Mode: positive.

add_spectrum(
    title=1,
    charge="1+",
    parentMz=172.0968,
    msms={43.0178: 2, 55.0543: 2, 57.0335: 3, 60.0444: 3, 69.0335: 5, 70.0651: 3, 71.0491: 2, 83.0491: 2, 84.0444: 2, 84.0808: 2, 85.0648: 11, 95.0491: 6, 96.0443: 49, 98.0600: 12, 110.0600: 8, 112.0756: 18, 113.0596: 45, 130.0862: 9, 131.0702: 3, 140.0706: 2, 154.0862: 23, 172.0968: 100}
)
Composition C8H14NO3+; not identified further. Confidence 0.99. Observed at 2.2 min.
Fragment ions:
  m/z 43.0178 C2H3O+
  m/z 55.0543 C4H7+
  m/z 57.0335 C3H5O+
  m/z 60.0444 C2H6NO+
  m/z 69.0335 C4H5O+
  m/z 70.0651 C4H8N+
  m/z 71.0491 C4H7O+
  m/z 83.0491 C5H7O+ (loss of C3H7NO2)
  m/z 84.0444 C4H6NO+ (loss of C4H8O2)
  m/z 84.0808 C5H10N+ (loss of C3H4O3)
  m/z 85.0648 C5H9O+ (loss of C3H5NO2)
  m/z 95.0491 C6H7O+ (loss of C2H7NO2)
  m/z 96.0443 C5H6NO+ (loss of C3H8O2)
  m/z 98.0600 C5H8NO+ (loss of C3H6O2)
  m/z 110.0600 C6H8NO+ (loss of C2H6O2)
  m/z 112.0756 C6H10NO+ (loss of C2H4O2)
  m/z 113.0596 C6H9O2+ (loss of C2H5NO)
  m/z 130.0862 C6H12NO2+ (loss of C2H2O)
  m/z 131.0702 C6H11O3+ (loss of C2H3N)
  m/z 154.0862 C8H12NO2+ (loss of H2O)
  m/z 172.0968 precursor

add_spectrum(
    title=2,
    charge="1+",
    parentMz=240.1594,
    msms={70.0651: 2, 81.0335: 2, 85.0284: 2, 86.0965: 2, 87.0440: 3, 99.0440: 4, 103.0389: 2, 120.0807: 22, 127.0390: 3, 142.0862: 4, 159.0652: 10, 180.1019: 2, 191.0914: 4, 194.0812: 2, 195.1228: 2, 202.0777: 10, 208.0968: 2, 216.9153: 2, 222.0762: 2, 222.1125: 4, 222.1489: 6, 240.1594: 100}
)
Composition C13H22NO3+; not identified further. Confidence 1.00. Observed at 2.0 min.
Fragment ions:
  m/z 70.0651 C4H8N+
  m/z 81.0335 C5H5O+
  m/z 85.0284 C4H5O2+
  m/z 86.0965 C5H12N+
  m/z 87.0440 C4H7O2+
  m/z 99.0440 C5H7O2+
  m/z 103.0389 C4H7O3+
  m/z 120.0807 C8H10N+
  m/z 127.0390 C6H7O3+
  m/z 142.0862 C7H12NO2+ (loss of C6H10O)
  m/z 180.1019 C10H14NO2+ (loss of C3H8O)
  m/z 222.1489 C13H20NO2+ (loss of H2O)
  m/z 240.1594 precursor

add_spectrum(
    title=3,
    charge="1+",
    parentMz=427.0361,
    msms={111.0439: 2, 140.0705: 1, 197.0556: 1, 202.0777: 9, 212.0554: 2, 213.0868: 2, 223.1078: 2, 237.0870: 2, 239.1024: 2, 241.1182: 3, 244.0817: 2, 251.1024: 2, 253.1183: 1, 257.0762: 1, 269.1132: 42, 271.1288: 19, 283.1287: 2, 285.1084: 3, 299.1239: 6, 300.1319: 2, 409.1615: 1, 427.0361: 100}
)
Not annotated. Observed at 2.2 min.

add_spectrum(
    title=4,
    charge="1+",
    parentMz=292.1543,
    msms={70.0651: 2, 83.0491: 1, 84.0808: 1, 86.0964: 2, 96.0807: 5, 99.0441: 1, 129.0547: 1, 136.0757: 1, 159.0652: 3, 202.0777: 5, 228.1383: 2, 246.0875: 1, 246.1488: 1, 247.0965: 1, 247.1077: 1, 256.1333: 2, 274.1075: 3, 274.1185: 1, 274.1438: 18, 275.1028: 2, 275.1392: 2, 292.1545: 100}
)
Composition C16H22NO4+; not identified further. Confidence 0.99. Observed at 2.2 min.
Fragment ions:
  m/z 70.0651 C4H8N+
  m/z 83.0491 C5H7O+
  m/z 84.0808 C5H10N+
  m/z 86.0964 C5H12N+
  m/z 96.0807 C6H10N+
  m/z 99.0441 C5H7O2+
  m/z 129.0547 C6H9O3+
  m/z 136.0757 C8H10NO+
  m/z 159.0652 C7H11O4+
  m/z 228.1383 C15H18NO+ (loss of CH2O2 + H2O)
  m/z 246.1488 C15H20NO2+ (loss of CH2O2)
  m/z 247.0965 C14H15O4+ (loss of C2H7N)
  m/z 256.1333 C16H18NO2+ (loss of 2 H2O)
  m/z 274.1438 C16H20NO3+ (loss of H2O)
  m/z 292.1545 precursor

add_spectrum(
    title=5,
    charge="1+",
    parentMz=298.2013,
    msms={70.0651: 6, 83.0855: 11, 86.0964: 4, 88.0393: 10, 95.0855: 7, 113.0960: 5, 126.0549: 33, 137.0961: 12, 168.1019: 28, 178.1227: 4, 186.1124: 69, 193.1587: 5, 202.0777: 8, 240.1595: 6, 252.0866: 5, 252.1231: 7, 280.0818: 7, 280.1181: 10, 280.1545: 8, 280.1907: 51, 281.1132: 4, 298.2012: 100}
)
Composition C16H28NO4+; not identified further. Confidence 1.00. Observed at 2.1 min.
Fragment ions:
  m/z 70.0651 C4H8N+
  m/z 83.0855 C6H11+
  m/z 86.0964 C5H12N+
  m/z 88.0393 C3H6NO2+
  m/z 95.0855 C7H11+
  m/z 113.0960 C7H13O+
  m/z 126.0549 C6H8NO2+
  m/z 168.1019 C9H14NO2+
  m/z 178.1227 C11H16NO+
  m/z 186.1124 C9H16NO3+
  m/z 193.1587 C13H21O+
  m/z 240.1595 C13H22NO3+ (loss of C3H6O)
  m/z 280.1907 C16H26NO3+ (loss of H2O)
  m/z 298.2012 precursor

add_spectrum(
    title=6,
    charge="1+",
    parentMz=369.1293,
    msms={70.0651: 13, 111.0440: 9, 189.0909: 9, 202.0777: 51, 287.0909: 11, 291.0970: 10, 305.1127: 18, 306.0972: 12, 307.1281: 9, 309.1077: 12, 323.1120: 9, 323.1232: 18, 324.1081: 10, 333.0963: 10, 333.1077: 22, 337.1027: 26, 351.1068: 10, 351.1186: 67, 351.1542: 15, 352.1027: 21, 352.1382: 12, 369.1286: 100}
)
Tentative composition C16H21N2O8+. Confidence 0.84. Observed at 2.0 min.
Fragment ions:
  m/z 70.0651 C4H8N+
  m/z 111.0440 C6H7O2+
  m/z 189.0909 C12H13O2+
  m/z 291.0970 C14H15N2O5+ (loss of C2H6O3)
  m/z 305.1127 C15H17N2O5+ (loss of CH2O2 + H2O)
  m/z 306.0972 C15H16NO6+ (loss of CH5NO2)
  m/z 307.1281 C15H19N2O5+ (loss of CH2O3)
  m/z 309.1077 C14H17N2O6+ (loss of C2H4O2)
  m/z 323.1232 C15H19N2O6+ (loss of CH2O2)
  m/z 324.1081 C15H18NO7+ (loss of CH3NO)
  m/z 333.1077 C16H17N2O6+ (loss of 2 H2O)
  m/z 337.1027 C15H17N2O7+ (loss of CH4O)
  m/z 351.1186 C16H19N2O7+ (loss of H2O)
  m/z 352.1027 C16H18NO8+ (loss of NH3)
  m/z 369.1286 precursor

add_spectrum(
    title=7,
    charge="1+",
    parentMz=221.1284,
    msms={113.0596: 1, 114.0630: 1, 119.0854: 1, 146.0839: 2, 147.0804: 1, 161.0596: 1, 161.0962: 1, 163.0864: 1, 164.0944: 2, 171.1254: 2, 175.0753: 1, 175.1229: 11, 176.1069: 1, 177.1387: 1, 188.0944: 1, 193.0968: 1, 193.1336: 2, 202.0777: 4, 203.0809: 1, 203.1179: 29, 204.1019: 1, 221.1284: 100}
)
Composition C12H17N2O2+; not identified further. Confidence 0.99. Observed at 2.3 min.
Fragment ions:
  m/z 175.0753 C11H11O2+ (loss of CH6N2)
  m/z 175.1229 C11H15N2+ (loss of CH2O2)
  m/z 193.1336 C11H17N2O+ (loss of CO)
  m/z 203.1179 C12H15N2O+ (loss of H2O)
  m/z 221.1284 precursor

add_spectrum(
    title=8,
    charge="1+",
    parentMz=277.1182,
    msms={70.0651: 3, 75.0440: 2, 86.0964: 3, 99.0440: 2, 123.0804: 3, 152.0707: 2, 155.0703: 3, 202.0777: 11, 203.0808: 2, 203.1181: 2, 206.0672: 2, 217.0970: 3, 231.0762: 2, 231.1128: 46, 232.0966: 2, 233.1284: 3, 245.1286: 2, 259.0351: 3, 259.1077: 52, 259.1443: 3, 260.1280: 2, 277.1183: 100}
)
Composition C14H17N2O4+; not identified further. Confidence 1.00. Observed at 2.2 min.
Fragment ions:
  m/z 70.0651 C4H8N+
  m/z 75.0440 C3H7O2+
  m/z 86.0964 C5H12N+
  m/z 155.0703 C8H11O3+
  m/z 203.1181 C12H15N2O+ (loss of C2H2O3)
  m/z 217.0970 C12H13N2O2+ (loss of C2H4O2)
  m/z 231.0762 C12H11N2O3+ (loss of C2H6O)
  m/z 231.1128 C13H15N2O2+ (loss of CH2O2)
  m/z 232.0966 C13H14NO3+ (loss of CH3NO)
  m/z 233.1284 C13H17N2O2+ (loss of CO2)
  m/z 259.1077 C14H15N2O3+ (loss of H2O)
  m/z 277.1183 precursor

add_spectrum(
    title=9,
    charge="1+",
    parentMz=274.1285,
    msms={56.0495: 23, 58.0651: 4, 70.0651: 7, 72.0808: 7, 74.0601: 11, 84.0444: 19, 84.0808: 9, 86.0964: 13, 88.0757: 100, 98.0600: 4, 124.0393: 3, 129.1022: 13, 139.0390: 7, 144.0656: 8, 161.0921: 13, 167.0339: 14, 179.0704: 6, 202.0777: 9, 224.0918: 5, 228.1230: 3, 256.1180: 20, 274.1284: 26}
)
Composition C12H20NO6+; not identified further. Confidence 0.99. Observed at 2.2 min.
Fragment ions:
  m/z 56.0495 C3H6N+
  m/z 70.0651 C4H8N+
  m/z 72.0808 C4H10N+
  m/z 74.0601 C3H8NO+
  m/z 84.0444 C4H6NO+
  m/z 84.0808 C5H10N+
  m/z 86.0964 C5H12N+
  m/z 88.0757 C4H10NO+
  m/z 139.0390 C7H7O3+
  m/z 144.0656 C6H10NO3+
  m/z 179.0704 C10H11O3+ (loss of C2H9NO3)
  m/z 224.0918 C11H14NO4+ (loss of CH6O2)
  m/z 256.1180 C12H18NO5+ (loss of H2O)
  m/z 274.1284 precursor

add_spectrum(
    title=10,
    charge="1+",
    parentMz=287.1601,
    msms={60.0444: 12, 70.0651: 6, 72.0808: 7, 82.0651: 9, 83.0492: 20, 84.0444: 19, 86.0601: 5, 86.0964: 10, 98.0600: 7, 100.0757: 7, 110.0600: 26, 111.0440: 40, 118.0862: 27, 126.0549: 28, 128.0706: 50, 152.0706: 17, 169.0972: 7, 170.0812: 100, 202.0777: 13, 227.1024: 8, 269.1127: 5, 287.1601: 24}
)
Composition C13H23N2O5+; not identified further. Confidence 0.98. Observed at 2.1 min.
Fragment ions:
  m/z 60.0444 C2H6NO+
  m/z 70.0651 C4H8N+
  m/z 72.0808 C4H10N+
  m/z 82.0651 C5H8N+
  m/z 83.0492 C5H7O+
  m/z 84.0444 C4H6NO+
  m/z 86.0601 C4H8NO+
  m/z 86.0964 C5H12N+
  m/z 98.0600 C5H8NO+
  m/z 100.0757 C5H10NO+
  m/z 110.0600 C6H8NO+
  m/z 111.0440 C6H7O2+
  m/z 118.0862 C5H12NO2+
  m/z 126.0549 C6H8NO2+
  m/z 128.0706 C6H10NO2+
  m/z 152.0706 C8H10NO2+
  m/z 169.0972 C8H13N2O2+
  m/z 170.0812 C8H12NO3+
  m/z 227.1024 C10H15N2O4+ (loss of C3H8O)
  m/z 287.1601 precursor

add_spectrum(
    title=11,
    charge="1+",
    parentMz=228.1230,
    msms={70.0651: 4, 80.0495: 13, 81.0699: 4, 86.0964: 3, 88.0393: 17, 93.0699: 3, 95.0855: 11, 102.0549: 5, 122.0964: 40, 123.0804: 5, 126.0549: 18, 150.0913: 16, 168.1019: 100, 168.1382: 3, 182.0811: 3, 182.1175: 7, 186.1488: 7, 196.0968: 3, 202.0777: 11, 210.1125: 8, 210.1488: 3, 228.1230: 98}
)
Likely formula C11H17NO4 ([M+H]+, ion C11H18NO4+). Confidence 0.71. Observed at 2.3 min.
Fragment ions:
  m/z 80.0495 C5H6N+
  m/z 88.0393 C3H6NO2+
  m/z 95.0855 C7H11+
  m/z 102.0549 C4H8NO2+
  m/z 122.0964 C8H12N+
  m/z 126.0549 C6H8NO2+
  m/z 150.0913 C9H12NO+ (loss of C2H6O3)
  m/z 168.1019 C9H14NO2+ (loss of C2H4O2)
  m/z 182.1175 C10H16NO2+ (loss of CH2O2)
  m/z 210.1125 C11H16NO3+ (loss of H2O)
  m/z 228.1230 precursor

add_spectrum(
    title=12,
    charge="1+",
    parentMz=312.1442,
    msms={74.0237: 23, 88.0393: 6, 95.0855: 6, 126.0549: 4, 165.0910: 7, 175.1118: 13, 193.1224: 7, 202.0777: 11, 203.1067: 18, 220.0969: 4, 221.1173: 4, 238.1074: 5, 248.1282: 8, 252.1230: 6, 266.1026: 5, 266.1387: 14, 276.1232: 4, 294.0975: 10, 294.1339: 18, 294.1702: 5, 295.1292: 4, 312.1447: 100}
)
Likely formula C15H21NO6 ([M+H]+, ion C15H22NO6+). Confidence 0.94. Observed at 2.2 min.
Fragment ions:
  m/z 74.0237 C2H4NO2+
  m/z 88.0393 C3H6NO2+
  m/z 95.0855 C7H11+
  m/z 126.0549 C6H8NO2+
  m/z 165.0910 C10H13O2+
  m/z 175.1118 C12H15O+
  m/z 193.1224 C12H17O2+
  m/z 203.1067 C13H15O2+
  m/z 220.0969 C12H14NO3+ (loss of C3H8O3)
  m/z 221.1173 C13H17O3+ (loss of C2H5NO3)
  m/z 238.1074 C12H16NO4+ (loss of C3H6O2)
  m/z 248.1282 C14H18NO3+ (loss of CH2O2 + H2O)
  m/z 252.1230 C13H18NO4+ (loss of C2H4O2)
  m/z 266.1026 C13H16NO5+ (loss of C2H6O)
  m/z 266.1387 C14H20NO4+ (loss of CH2O2)
  m/z 276.1232 C15H18NO4+ (loss of 2 H2O)
  m/z 294.1339 C15H20NO5+ (loss of H2O)
  m/z 312.1447 precursor
Structure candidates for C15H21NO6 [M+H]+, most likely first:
  0.28 Domoic acid, CC(=CC=CC(C)C(=O)O)C1CNC(C(=O)O)C1CC(=O)O
  0.72 other

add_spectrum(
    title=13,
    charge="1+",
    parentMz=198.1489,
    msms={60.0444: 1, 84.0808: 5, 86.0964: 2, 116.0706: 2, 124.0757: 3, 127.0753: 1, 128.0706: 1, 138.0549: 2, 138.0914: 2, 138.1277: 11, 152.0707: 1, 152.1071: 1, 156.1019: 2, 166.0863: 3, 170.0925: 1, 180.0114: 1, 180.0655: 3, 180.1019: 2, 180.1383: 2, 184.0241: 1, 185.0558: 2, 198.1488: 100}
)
Composition C11H20NO2+; not identified further. Confidence 0.99. Observed at 2.2 min.
Fragment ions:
  m/z 60.0444 C2H6NO+
  m/z 84.0808 C5H10N+
  m/z 86.0964 C5H12N+
  m/z 116.0706 C5H10NO2+ (loss of C6H10)
  m/z 124.0757 C7H10NO+ (loss of C4H10O)
  m/z 127.0753 C7H11O2+ (loss of C4H9N)
  m/z 128.0706 C6H10NO2+ (loss of C5H10)
  m/z 138.0914 C8H12NO+ (loss of C3H8O)
  m/z 138.1277 C9H16N+ (loss of C2H4O2)
  m/z 152.1071 C9H14NO+ (loss of C2H6O)
  m/z 156.1019 C8H14NO2+ (loss of C3H6)
  m/z 180.1383 C11H18NO+ (loss of H2O)
  m/z 198.1488 precursor

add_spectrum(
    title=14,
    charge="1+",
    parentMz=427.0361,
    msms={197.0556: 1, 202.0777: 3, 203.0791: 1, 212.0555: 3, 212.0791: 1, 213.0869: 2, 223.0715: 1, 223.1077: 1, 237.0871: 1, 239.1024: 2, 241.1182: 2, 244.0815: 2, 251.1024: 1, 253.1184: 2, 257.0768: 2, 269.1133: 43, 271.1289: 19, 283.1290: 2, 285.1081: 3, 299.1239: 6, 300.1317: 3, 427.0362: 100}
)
Not annotated. Observed at 2.1 min.

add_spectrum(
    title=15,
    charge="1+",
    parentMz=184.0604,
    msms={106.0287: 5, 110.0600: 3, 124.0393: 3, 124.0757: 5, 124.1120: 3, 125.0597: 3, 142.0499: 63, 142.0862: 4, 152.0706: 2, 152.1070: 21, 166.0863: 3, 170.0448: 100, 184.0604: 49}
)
Likely formula C8H9NO4 ([M+H]+, ion C8H10NO4+). Confidence 0.99. Observed at 2.1 min.
Fragment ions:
  m/z 106.0287 C6H4NO+ (loss of C2H6O3)
  m/z 142.0499 C6H8NO3+ (loss of C2H2O)
  m/z 170.0448 C7H8NO4+ (loss of CH2)
  m/z 184.0604 precursor
Structure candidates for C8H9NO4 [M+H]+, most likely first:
  0.16 methyl 5-(dihydroxymethyl)pyridine-2-carboxylate, COC(=O)c1ccc(C(O)O)cn1
  0.84 other

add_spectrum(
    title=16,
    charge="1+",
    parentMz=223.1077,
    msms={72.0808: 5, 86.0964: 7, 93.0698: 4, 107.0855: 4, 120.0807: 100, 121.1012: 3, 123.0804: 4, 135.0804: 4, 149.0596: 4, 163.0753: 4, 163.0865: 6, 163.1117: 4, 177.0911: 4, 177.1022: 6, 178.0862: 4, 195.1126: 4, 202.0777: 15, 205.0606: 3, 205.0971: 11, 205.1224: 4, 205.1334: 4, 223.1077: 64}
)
Likely formula C11H14N2O3 ([M+H]+, ion C11H15N2O3+). Confidence 0.92. Observed at 2.0 min.
Fragment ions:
  m/z 72.0808 C4H10N+
  m/z 86.0964 C5H12N+
  m/z 107.0855 C8H11+
  m/z 120.0807 C8H10N+
  m/z 163.0753 C10H11O2+ (loss of CH4N2O)
  m/z 163.0865 C9H11N2O+ (loss of C2H4O2)
  m/z 177.1022 C10H13N2O+ (loss of CH2O2)
  m/z 205.0971 C11H13N2O2+ (loss of H2O)
  m/z 223.1077 precursor

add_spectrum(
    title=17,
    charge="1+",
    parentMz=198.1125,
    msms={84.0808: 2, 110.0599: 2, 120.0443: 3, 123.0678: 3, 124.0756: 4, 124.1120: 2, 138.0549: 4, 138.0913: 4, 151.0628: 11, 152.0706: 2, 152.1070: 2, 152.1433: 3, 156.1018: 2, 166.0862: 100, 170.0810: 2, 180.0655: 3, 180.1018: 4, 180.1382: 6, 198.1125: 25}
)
Likely formula C10H15NO3 ([M+H]+, ion C10H16NO3+). Confidence 0.95. Observed at 2.1 min.
Fragment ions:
  m/z 138.0913 C8H12NO+ (loss of C2H4O2)
  m/z 151.0628 C8H9NO2+•
  m/z 166.0862 C9H12NO2+ (loss of CH4O)
  m/z 180.1018 C10H14NO2+ (loss of H2O)
  m/z 198.1125 precursor

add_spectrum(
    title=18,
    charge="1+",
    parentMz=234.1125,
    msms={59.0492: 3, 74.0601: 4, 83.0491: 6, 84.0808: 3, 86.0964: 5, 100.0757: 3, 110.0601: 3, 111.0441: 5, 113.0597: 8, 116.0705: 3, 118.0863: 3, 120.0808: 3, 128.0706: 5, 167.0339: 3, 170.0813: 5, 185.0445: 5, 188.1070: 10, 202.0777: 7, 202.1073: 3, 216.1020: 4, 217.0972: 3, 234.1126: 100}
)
Composition C13H16NO3+; not identified further. Confidence 0.96. Observed at 2.1 min.
Fragment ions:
  m/z 59.0492 C3H7O+
  m/z 74.0601 C3H8NO+
  m/z 83.0491 C5H7O+
  m/z 84.0808 C5H10N+
  m/z 86.0964 C5H12N+
  m/z 100.0757 C5H10NO+
  m/z 110.0601 C6H8NO+
  m/z 111.0441 C6H7O2+
  m/z 113.0597 C6H9O2+
  m/z 116.0705 C5H10NO2+
  m/z 118.0863 C5H12NO2+
  m/z 120.0808 C8H10N+
  m/z 128.0706 C6H10NO2+
  m/z 170.0813 C8H12NO3+ (loss of C5H4)
  m/z 188.1070 C12H14NO+ (loss of CH2O2)
  m/z 216.1020 C13H14NO2+ (loss of H2O)
  m/z 234.1126 precursor

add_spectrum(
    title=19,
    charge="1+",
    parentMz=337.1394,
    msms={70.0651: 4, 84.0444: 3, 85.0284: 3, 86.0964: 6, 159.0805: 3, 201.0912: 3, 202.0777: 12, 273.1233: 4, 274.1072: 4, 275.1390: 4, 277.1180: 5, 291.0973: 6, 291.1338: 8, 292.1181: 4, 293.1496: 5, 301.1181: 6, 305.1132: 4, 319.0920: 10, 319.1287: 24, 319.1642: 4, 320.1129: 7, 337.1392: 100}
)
Composition C16H21N2O6+; not identified further. Confidence 0.99. Observed at 2.3 min.
Fragment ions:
  m/z 70.0651 C4H8N+
  m/z 84.0444 C4H6NO+
  m/z 85.0284 C4H5O2+
  m/z 86.0964 C5H12N+
  m/z 159.0805 C11H11O+
  m/z 201.0912 C13H13O2+
  m/z 273.1233 C15H17N2O3+ (loss of CH2O2 + H2O)
  m/z 274.1072 C15H16NO4+ (loss of CH5NO2)
  m/z 275.1390 C15H19N2O3+ (loss of CH2O3)
  m/z 277.1180 C14H17N2O4+ (loss of C2H4O2)
  m/z 291.0973 C14H15N2O5+ (loss of C2H6O)
  m/z 291.1338 C15H19N2O4+ (loss of CH2O2)
  m/z 292.1181 C15H18NO5+ (loss of CH3NO)
  m/z 293.1496 C15H21N2O4+ (loss of CO2)
  m/z 301.1181 C16H17N2O4+ (loss of 2 H2O)
  m/z 305.1132 C15H17N2O5+ (loss of CH4O)
  m/z 319.1287 C16H19N2O5+ (loss of H2O)
  m/z 320.1129 C16H18NO6+ (loss of NH3)
  m/z 337.1392 precursor

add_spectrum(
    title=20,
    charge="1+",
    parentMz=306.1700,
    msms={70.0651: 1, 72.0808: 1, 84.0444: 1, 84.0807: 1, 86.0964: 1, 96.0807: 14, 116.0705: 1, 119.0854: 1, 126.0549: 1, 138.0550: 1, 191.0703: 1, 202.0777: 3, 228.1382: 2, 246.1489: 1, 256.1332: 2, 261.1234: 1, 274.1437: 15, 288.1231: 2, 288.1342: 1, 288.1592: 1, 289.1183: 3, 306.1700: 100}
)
Likely formula C17H23NO4 ([M+H]+, ion C17H24NO4+). Confidence 0.76. Observed at 2.2 min.
Fragment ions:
  m/z 70.0651 C4H8N+
  m/z 72.0808 C4H10N+
  m/z 84.0444 C4H6NO+
  m/z 84.0807 C5H10N+
  m/z 86.0964 C5H12N+
  m/z 96.0807 C6H10N+
  m/z 116.0705 C5H10NO2+
  m/z 119.0854 C9H11+
  m/z 126.0549 C6H8NO2+
  m/z 138.0550 C7H8NO2+
  m/z 191.0703 C11H11O3+
  m/z 228.1382 C15H18NO+ (loss of C2H6O3)
  m/z 246.1489 C15H20NO2+ (loss of C2H4O2)
  m/z 256.1332 C16H18NO2+ (loss of CH6O2)
  m/z 274.1437 C16H20NO3+ (loss of CH4O)
  m/z 288.1592 C17H22NO3+ (loss of H2O)
  m/z 306.1700 precursor
Structure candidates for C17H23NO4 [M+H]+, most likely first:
  0.18 COC1CC=C2CCN3CCCC4(O)COC(=O)C=C4C23C1
  0.82 other

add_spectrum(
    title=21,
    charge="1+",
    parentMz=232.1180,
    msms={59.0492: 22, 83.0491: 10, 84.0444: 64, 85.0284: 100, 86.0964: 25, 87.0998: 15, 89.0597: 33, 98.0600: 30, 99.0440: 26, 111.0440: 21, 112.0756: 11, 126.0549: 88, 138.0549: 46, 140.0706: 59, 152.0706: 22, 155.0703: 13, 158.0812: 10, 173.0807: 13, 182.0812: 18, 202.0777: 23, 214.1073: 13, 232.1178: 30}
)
Composition C10H18NO5+; not identified further. Confidence 0.99. Observed at 2.1 min.
Fragment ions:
  m/z 59.0492 C3H7O+
  m/z 83.0491 C5H7O+
  m/z 84.0444 C4H6NO+
  m/z 85.0284 C4H5O2+
  m/z 86.0964 C5H12N+
  m/z 89.0597 C4H9O2+
  m/z 98.0600 C5H8NO+
  m/z 99.0440 C5H7O2+
  m/z 111.0440 C6H7O2+
  m/z 112.0756 C6H10NO+
  m/z 126.0549 C6H8NO2+
  m/z 138.0549 C7H8NO2+ (loss of C3H10O3)
  m/z 140.0706 C7H10NO2+ (loss of C3H8O3)
  m/z 152.0706 C8H10NO2+ (loss of C2H8O3)
  m/z 155.0703 C8H11O3+ (loss of C2H7NO2)
  m/z 158.0812 C7H12NO3+ (loss of C3H6O2)
  m/z 173.0807 C8H13O4+ (loss of C2H5NO)
  m/z 182.0812 C9H12NO3+ (loss of CH6O2)
  m/z 214.1073 C10H16NO4+ (loss of H2O)
  m/z 232.1178 precursor

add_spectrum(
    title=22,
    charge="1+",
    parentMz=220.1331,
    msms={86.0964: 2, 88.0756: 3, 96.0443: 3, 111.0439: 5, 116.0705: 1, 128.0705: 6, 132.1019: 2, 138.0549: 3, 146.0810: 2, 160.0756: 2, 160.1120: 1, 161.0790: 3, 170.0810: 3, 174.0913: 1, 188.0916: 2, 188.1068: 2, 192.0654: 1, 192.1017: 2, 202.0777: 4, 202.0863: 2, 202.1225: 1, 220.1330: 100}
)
Composition C13H18NO2+; not identified further. Confidence 0.99. Observed at 2.1 min.
Fragment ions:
  m/z 86.0964 C5H12N+
  m/z 88.0756 C4H10NO+
  m/z 96.0443 C5H6NO+
  m/z 111.0439 C6H7O2+
  m/z 116.0705 C5H10NO2+
  m/z 128.0705 C6H10NO2+ (loss of C7H8)
  m/z 132.1019 C6H14NO2+ (loss of C7H4)
  m/z 138.0549 C7H8NO2+ (loss of C6H10)
  m/z 160.0756 C10H10NO+ (loss of C3H8O)
  m/z 160.1120 C11H14N+ (loss of C2H4O2)
  m/z 174.0913 C11H12NO+ (loss of C2H6O)
  m/z 188.1068 C12H14NO+ (loss of CH4O)
  m/z 192.1017 C11H14NO2+ (loss of C2H4)
  m/z 202.1225 C13H16NO+ (loss of H2O)
  m/z 220.1330 precursor

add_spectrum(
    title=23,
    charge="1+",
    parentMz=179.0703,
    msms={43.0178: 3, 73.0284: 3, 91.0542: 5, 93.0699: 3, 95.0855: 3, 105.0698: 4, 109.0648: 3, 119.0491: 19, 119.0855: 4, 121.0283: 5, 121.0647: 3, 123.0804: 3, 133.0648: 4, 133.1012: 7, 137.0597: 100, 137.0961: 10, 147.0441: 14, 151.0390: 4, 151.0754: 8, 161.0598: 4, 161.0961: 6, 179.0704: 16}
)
Composition C10H11O3+; not identified further. Confidence 1.00. Observed at 2.0 min.
Fragment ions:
  m/z 91.0542 C7H7+ (loss of C3H4O3)
  m/z 105.0698 C8H9+ (loss of C2H2O3)
  m/z 119.0491 C8H7O+ (loss of C2H4O2)
  m/z 121.0283 C7H5O2+ (loss of C3H6O)
  m/z 137.0597 C8H9O2+ (loss of C2H2O)
  m/z 147.0441 C9H7O2+ (loss of CH4O)
  m/z 151.0754 C9H11O2+ (loss of CO)
  m/z 179.0704 precursor

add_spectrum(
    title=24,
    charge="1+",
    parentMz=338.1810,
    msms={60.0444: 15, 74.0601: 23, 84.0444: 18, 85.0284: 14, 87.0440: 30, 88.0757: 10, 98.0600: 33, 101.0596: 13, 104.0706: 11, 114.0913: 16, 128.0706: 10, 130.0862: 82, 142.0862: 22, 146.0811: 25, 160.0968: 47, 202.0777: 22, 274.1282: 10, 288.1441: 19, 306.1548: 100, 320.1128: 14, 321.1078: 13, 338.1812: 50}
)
Likely formula C14H27NO8 ([M+H]+, ion C14H28NO8+). Class: Organooxygen compounds. Confidence 0.96. Observed at 2.0 min.
Fragment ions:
  m/z 60.0444 C2H6NO+
  m/z 74.0601 C3H8NO+
  m/z 84.0444 C4H6NO+
  m/z 85.0284 C4H5O2+
  m/z 87.0440 C4H7O2+
  m/z 88.0757 C4H10NO+
  m/z 98.0600 C5H8NO+
  m/z 101.0596 C5H9O2+
  m/z 104.0706 C4H10NO2+
  m/z 114.0913 C6H12NO+
  m/z 128.0706 C6H10NO2+
  m/z 130.0862 C6H12NO2+
  m/z 142.0862 C7H12NO2+
  m/z 146.0811 C6H12NO3+
  m/z 160.0968 C7H14NO3+
  m/z 274.1282 C12H20NO6+ (loss of C2H8O2)
  m/z 288.1441 C13H22NO6+ (loss of CH6O2)
  m/z 306.1548 C13H24NO7+ (loss of CH4O)
  m/z 338.1812 precursor

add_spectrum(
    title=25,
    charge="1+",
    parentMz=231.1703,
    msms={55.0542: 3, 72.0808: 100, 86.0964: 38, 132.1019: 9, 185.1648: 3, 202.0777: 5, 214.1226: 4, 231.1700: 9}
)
Likely formula C11H22N2O3 ([M+H]+, ion C11H23N2O3+). Class: Carboxylic acids and derivatives. Confidence 0.99. Observed at 2.3 min.
Fragment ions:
  m/z 72.0808 C4H10N+
  m/z 86.0964 C5H12N+
  m/z 132.1019 C6H14NO2+ (loss of C5H9NO)
  m/z 231.1700 precursor
Structure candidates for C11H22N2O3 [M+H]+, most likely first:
  0.08 Valylleucine, CC(C)CC(NC(=O)C(N)C(C)C)C(=O)O
  0.05 ValylIsoleucine, CCC(C)C(NC(=O)C(N)C(C)C)C(=O)O
  0.87 other

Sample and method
Acquired on: Orbitrap Exploris 120
Preparation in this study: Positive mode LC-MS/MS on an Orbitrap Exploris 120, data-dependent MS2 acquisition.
Sample metadata: material: marine dissolved organic matter; method: positive mode, MS2, Orbitrap Exploris 120
Project: DOM Interlab LCMS Study - Lab 19
Keywords: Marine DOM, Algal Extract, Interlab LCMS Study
